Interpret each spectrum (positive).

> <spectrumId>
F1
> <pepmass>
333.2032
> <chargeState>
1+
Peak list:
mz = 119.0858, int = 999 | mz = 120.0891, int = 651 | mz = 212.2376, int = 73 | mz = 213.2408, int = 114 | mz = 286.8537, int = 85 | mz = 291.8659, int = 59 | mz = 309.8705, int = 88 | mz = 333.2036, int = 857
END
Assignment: Composition C18H30NaO4+; not identified further. Another ion of the same compound would help confirm this. RT 725 s.

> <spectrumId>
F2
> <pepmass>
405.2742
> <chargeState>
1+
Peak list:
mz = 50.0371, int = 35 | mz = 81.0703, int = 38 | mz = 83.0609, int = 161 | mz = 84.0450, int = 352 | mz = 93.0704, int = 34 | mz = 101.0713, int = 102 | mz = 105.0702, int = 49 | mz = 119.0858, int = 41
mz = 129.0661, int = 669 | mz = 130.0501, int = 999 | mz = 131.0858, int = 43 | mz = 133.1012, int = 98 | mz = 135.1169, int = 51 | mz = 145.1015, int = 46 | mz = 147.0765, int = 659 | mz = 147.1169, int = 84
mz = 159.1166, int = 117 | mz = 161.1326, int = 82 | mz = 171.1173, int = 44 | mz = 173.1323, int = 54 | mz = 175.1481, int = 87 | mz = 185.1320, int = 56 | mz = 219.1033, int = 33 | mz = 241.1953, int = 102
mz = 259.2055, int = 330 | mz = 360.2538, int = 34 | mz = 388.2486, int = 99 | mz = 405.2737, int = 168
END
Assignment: Assigned ions: 130.0501 C5H8NO3+, 129.0661 C5H9N2O2+. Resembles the [M+H]+ spectrum of FA 20:3 amide of glutamine (m/z 435.3217); the precursor differs by -C2H6. Ion C23H37N2O4+, neutral C23H36N2O4. The formula is firmer than the structure. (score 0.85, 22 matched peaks). RT 726 s.

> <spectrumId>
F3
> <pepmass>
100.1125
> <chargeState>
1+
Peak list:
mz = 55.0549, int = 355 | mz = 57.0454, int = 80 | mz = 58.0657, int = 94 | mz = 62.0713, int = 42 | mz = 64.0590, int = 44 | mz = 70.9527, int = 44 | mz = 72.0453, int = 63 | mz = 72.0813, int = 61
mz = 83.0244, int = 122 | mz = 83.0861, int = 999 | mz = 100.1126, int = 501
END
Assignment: Composition C6H14N+; not identified further. Likely class: Organonitrogen compounds. RT 731 s.

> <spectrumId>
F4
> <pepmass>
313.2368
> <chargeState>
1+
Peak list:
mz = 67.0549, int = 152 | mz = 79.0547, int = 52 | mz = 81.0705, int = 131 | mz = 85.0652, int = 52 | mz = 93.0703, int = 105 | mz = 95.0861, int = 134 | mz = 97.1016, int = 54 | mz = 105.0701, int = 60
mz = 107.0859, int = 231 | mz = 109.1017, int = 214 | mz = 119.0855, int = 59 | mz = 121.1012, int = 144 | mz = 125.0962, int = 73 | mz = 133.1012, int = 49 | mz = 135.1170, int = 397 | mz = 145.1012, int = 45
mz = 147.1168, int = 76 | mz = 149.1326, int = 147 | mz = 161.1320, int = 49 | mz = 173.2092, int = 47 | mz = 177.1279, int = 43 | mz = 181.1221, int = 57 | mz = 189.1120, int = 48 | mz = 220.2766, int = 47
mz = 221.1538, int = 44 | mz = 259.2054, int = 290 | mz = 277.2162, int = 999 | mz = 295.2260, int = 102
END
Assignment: Main product ions: 277.2162 C18H29O2+, 135.1170 C10H15+. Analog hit: FA 18:2;O3 | [M+H-H2O]+ | delta +2.0157 | +H2. That gives C18H33O4+. Treat the relationship as a lead only. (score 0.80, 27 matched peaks). RT 731 s.

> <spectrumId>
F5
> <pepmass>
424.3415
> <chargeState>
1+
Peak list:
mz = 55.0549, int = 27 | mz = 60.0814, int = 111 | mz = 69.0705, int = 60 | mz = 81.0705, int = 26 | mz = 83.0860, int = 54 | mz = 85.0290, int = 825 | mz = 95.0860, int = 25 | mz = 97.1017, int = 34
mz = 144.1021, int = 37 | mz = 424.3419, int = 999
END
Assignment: Fragments: 85.0290 C4H5O2+, 69.0705 C5H9+, 60.0814 C3H10N+. Composition C25H46NO4+; not identified further. Likely class: Fatty Acyls. RT 732 s.

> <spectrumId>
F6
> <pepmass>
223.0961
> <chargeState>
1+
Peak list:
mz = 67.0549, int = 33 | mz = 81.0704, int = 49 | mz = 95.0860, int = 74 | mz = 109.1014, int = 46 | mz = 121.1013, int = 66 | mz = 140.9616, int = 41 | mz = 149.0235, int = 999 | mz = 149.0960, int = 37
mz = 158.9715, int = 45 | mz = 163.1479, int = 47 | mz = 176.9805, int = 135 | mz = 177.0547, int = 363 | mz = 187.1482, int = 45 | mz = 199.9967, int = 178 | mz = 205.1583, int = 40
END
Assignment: Assigned ions: 177.0547 C10H9O3+, 149.0235 C8H5O3+. Diethyl phthalate, CCOC(=O)c1ccccc1C(=O)OCC or a close isomer (C12H14O4, [M+H]+). RT 733 s.
Chance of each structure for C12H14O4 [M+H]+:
46% Diethyl phthalate, CCOC(=O)c1ccccc1C(=O)OCC
54% other

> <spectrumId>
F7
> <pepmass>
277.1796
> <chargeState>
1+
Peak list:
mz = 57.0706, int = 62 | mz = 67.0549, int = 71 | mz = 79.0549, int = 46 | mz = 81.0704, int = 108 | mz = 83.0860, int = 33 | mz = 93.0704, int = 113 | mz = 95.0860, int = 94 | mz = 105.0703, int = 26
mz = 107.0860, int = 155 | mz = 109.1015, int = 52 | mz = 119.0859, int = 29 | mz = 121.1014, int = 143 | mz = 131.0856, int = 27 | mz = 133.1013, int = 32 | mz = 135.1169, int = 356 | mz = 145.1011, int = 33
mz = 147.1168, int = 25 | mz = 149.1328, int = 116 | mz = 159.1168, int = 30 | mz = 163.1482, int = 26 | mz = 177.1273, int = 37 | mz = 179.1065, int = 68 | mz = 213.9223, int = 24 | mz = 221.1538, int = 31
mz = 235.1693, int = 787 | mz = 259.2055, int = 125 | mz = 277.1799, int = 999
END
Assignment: Peaks explained: 235.1693 C15H23O2+, 135.1169 C10H15+, 121.1014 C9H13+, 107.0860 C8H11+. Composition C17H25O3+; not identified further. RT 733 s.

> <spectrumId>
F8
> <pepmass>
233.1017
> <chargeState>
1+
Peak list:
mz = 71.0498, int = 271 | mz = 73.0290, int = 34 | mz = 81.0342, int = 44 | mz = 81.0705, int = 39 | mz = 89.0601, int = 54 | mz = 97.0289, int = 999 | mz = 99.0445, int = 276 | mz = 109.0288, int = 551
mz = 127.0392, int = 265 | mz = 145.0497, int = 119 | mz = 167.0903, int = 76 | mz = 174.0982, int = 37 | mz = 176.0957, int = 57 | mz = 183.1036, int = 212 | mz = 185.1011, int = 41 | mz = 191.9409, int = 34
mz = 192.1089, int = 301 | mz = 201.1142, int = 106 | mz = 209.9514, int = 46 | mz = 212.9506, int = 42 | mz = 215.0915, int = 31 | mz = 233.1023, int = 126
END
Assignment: Fragment formulas: 109.0288 C6H5O2+, 99.0445 C5H7O2+, 97.0289 C5H5O2+, 71.0498 C4H7O+. Composition C10H17O6+; not identified further. RT 743 s.

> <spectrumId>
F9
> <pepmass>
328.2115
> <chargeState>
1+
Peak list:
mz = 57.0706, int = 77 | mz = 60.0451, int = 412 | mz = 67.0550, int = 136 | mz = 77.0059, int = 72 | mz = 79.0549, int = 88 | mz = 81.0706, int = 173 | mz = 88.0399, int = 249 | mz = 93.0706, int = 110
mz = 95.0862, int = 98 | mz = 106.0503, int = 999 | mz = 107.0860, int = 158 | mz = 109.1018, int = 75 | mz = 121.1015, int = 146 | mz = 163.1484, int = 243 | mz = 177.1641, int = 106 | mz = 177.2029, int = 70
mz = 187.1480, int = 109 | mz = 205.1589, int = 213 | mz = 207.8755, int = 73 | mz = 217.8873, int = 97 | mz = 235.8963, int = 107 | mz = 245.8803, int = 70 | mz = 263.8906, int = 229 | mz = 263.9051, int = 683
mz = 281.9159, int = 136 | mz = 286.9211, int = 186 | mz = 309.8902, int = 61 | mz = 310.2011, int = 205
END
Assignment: Fragment formulas: 163.1484 C12H19+, 106.0503 C3H8NO3+, 88.0399 C3H6NO2+, 60.0451 C2H6NO+. Composition C17H30NO5+; not identified further. RT 746 s.

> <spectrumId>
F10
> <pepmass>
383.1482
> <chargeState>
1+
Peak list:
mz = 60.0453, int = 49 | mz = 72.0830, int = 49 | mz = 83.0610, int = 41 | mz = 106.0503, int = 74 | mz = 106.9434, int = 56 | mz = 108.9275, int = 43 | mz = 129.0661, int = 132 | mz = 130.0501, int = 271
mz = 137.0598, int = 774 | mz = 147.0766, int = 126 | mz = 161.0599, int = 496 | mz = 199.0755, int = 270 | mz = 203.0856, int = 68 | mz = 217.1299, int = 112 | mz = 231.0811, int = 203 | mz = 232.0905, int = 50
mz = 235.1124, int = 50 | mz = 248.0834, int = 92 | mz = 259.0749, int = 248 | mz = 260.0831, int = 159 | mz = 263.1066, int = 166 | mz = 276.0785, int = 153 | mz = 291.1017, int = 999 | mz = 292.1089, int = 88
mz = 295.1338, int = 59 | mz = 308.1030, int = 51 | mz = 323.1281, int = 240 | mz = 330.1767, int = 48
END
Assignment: Fragments: 291.1017 C19H15O3+, 161.0599 C10H9O2+, 137.0598 C8H9O2+. Composition C22H23O6+; not identified further. RT 747 s.

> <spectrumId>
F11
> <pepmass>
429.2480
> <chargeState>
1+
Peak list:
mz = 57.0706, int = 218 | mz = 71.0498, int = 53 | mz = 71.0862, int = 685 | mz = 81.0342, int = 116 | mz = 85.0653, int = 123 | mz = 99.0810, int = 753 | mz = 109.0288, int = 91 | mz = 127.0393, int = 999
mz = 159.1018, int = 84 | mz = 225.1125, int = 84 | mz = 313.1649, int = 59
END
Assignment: Fragment formulas: 127.0393 C6H7O3+, 99.0810 C6H11O+. Composition C22H37O8+; not identified further. Likely class: Saccharolipids. RT 748 s.

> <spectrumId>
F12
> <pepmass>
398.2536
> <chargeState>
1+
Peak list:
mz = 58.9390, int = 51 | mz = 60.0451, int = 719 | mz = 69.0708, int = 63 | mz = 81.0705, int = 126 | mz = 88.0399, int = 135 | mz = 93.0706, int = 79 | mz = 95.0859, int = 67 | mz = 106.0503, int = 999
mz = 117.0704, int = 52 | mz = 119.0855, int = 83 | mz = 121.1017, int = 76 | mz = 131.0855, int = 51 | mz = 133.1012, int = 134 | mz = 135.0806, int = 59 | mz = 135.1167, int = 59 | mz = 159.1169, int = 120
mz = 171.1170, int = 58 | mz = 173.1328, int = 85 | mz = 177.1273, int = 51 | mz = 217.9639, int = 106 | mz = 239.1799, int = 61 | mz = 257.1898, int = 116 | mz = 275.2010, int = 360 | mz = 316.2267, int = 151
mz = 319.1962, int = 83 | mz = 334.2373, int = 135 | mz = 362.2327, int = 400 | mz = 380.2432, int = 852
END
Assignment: Assigned ions: 380.2432 C21H34NO5+, 362.2327 C21H32NO4+, 106.0503 C3H8NO3+, 60.0451 C2H6NO+. Composition C21H36NO6+; not identified further. RT 749 s.

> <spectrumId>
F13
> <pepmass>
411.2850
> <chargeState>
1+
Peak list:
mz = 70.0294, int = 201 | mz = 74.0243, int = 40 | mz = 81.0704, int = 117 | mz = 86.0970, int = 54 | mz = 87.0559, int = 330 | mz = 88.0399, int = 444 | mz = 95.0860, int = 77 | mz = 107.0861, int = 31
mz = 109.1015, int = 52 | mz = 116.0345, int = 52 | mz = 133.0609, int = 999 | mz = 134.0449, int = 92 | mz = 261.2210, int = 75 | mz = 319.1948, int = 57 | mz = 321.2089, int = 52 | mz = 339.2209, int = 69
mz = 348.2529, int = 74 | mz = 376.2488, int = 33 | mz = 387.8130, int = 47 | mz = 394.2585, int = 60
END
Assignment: Fragment formulas: 133.0609 C4H9N2O3+, 88.0399 C3H6NO2+. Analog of FA 18:3 amide of asparagine; mass difference +18.0106, +H2O. That gives C22H39N2O5+. Likely change: water added: a hydrated form, or a less dehydrated ion of the same compound. The link is tentative. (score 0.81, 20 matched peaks). RT 750 s.

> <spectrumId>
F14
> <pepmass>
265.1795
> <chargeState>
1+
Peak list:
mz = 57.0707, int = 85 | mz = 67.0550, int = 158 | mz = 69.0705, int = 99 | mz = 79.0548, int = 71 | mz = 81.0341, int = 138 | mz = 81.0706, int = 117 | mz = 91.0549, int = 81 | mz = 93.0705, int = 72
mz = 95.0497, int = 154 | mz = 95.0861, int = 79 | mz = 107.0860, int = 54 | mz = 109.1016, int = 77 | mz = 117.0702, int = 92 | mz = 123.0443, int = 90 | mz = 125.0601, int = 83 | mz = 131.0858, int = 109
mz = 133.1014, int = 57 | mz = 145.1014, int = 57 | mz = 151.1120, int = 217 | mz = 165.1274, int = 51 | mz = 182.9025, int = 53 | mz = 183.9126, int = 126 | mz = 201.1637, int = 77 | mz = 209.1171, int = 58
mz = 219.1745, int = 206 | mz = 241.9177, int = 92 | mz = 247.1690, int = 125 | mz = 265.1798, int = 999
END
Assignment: Peaks explained: 219.1745 C15H23O+, 151.1120 C10H15O+, 67.0550 C5H7+. Composition C16H25O3+; not identified further. RT 752 s.

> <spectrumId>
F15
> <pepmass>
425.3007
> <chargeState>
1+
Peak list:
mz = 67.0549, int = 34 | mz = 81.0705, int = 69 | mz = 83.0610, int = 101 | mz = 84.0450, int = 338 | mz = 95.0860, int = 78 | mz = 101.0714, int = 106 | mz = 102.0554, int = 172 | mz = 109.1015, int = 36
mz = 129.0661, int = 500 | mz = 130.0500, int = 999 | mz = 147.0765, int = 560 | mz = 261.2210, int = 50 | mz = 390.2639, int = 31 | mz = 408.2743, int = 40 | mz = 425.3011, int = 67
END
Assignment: Peaks explained: 147.0765 C5H11N2O3+, 130.0500 C5H8NO3+, 129.0661 C5H9N2O2+, 102.0554 C4H8NO2+, 101.0714 C4H9N2O+, 84.0450 C4H6NO+. Ion C23H41N2O5+, likely [M+H]+ of C23H40N2O5; structure open. Likely class: Carboxylic acids and derivatives. RT 752 s.

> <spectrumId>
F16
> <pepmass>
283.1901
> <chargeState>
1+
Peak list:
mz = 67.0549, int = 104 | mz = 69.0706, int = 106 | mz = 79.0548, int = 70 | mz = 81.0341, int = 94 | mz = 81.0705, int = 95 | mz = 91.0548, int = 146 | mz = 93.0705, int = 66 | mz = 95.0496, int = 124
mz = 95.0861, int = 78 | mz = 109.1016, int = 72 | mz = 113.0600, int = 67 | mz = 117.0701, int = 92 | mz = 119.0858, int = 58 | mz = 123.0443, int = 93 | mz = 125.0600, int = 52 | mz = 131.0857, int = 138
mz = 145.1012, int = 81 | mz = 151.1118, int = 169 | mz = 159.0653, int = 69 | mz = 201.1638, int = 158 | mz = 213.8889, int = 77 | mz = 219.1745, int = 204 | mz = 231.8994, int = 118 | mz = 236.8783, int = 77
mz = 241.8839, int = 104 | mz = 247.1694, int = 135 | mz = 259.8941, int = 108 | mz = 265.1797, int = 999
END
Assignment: Main product ions: 265.1797 C16H25O3+, 219.1745 C15H23O+, 151.1118 C10H15O+. Ion C16H27O4+, likely [M+H]+ of C16H26O4; structure open. RT 754 s.

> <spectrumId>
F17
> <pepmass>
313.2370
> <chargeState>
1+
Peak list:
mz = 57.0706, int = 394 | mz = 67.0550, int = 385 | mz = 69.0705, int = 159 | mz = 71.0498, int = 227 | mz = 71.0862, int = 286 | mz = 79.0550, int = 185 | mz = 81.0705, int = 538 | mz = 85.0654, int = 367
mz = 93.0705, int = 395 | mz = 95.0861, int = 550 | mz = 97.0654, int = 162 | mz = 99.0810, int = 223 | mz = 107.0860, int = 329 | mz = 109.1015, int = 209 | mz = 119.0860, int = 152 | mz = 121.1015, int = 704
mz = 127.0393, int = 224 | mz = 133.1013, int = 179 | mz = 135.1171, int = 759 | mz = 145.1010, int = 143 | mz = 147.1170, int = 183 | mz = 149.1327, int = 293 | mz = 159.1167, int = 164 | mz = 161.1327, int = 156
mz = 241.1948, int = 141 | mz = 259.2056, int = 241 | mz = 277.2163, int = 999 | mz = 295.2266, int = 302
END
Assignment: Fragment formulas: 277.2163 C18H29O2+, 135.1171 C10H15+, 121.1015 C9H13+, 95.0861 C7H11+. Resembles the [M+H-H2O]+ spectrum of FA 18:2;O3 (m/z 311.2217); the precursor differs by +H2. That gives C18H33O4+. Likely change: two more hydrogens (a reduced form). The link is tentative. RT 755 s.

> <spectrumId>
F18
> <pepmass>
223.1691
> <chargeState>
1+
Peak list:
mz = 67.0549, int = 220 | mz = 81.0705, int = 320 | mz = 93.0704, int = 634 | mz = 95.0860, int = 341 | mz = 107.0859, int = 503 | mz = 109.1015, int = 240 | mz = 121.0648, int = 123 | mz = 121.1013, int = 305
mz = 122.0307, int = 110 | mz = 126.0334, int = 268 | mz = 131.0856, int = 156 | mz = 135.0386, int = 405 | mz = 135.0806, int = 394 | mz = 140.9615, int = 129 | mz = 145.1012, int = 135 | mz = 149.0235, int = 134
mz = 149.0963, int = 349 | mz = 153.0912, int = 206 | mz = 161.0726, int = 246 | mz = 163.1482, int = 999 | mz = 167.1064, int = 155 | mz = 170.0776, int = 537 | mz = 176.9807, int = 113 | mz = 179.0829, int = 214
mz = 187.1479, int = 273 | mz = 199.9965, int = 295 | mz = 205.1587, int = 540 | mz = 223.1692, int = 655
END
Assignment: Peaks explained: 163.1482 C12H19+, 93.0704 C7H9+. Composition C14H23O2+; not identified further. RT 755 s.

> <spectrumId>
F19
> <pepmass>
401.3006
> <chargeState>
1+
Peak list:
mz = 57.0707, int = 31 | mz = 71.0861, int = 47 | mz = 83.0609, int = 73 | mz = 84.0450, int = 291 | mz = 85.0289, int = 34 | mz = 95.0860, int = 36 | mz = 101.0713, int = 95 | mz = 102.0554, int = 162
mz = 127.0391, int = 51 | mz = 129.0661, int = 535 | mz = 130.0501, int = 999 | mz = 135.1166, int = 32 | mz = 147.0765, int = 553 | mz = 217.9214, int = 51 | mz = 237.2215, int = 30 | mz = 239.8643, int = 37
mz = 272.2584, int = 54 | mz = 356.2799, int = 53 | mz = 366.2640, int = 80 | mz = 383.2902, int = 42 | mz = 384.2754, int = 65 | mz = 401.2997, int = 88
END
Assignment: Assigned ions: 147.0765 C5H11N2O3+, 130.0501 C5H8NO3+. Ion C21H41N2O5+, likely [M+H]+ of C21H40N2O5; structure open. Likely class: Carboxylic acids and derivatives. RT 756 s.
Chance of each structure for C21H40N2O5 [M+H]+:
9% CCCCCCCCC(O)CCCCCCC(=O)NC(CCC(N)=O)C(=O)O (in silico)
7% 3-hydroxyhexadecanoyl glutamine, CCCCCCCCCCCCCC(O)CC(=O)NC(CCC(N)=O)C(=O)O (in silico)
5% NC(=O)CCC(NC(=O)CCCCCCCCCCCCCCCO)C(=O)O (in silico)
79% other

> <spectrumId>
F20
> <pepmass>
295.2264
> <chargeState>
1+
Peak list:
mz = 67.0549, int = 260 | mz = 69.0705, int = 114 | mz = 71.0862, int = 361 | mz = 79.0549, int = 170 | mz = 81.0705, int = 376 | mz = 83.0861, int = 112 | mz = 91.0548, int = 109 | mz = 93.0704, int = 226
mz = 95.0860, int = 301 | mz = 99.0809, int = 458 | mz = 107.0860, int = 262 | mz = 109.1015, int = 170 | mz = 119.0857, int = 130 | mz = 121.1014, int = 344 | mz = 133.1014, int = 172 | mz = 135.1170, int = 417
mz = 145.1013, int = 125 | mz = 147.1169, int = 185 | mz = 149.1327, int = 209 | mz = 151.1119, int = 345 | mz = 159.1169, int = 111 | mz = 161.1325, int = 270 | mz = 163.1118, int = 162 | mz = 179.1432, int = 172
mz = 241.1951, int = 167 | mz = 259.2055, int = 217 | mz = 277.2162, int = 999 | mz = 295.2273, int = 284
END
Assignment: Assigned ions: 277.2162 C18H29O2+, 135.1170 C10H15+, 99.0809 C6H11O+, 81.0705 C6H9+. Composition C18H31O3+; not identified further. May be an in-source fragment of F17. RT 758 s.

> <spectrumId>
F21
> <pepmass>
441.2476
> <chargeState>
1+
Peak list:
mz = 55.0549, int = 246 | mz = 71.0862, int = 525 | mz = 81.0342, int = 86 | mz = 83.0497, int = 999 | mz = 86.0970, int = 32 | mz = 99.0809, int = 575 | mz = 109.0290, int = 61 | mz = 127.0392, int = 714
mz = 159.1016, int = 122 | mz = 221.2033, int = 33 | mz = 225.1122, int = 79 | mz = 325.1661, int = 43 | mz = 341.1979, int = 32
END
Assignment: Assigned ions: 127.0392 C6H7O3+, 99.0809 C6H11O+, 83.0497 C5H7O+, 71.0862 C5H11+. Composition C23H37O8+; not identified further. RT 758 s.

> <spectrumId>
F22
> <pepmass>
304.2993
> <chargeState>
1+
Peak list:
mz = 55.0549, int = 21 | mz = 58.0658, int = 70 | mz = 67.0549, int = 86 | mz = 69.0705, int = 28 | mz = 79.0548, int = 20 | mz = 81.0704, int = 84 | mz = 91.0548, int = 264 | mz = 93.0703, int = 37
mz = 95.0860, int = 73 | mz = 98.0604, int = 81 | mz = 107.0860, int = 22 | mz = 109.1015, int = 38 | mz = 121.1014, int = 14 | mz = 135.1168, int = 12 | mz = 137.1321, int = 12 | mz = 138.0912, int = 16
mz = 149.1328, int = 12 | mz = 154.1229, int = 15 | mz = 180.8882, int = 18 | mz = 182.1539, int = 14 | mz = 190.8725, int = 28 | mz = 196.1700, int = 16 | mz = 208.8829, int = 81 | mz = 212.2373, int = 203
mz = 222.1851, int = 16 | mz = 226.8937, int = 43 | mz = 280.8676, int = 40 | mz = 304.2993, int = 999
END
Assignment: Fragment formulas: 212.2373 C14H30N+, 91.0548 C7H7+, 81.0704 C6H9+, 67.0549 C5H7+. Composition C21H38N+; not identified further. RT 761 s.

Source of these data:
Sample origin: Spodoptera frugiperda fed on Gossypium (cotton)
Mass spectrometer: Q Exactive
Preparation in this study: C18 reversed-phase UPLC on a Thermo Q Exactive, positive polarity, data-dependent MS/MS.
Sample metadata: material: larval faeces; method: C18 reversed phase UPLC, positive mode, Q Exactive
Study: Massive Cotton pos gutcontent faeces
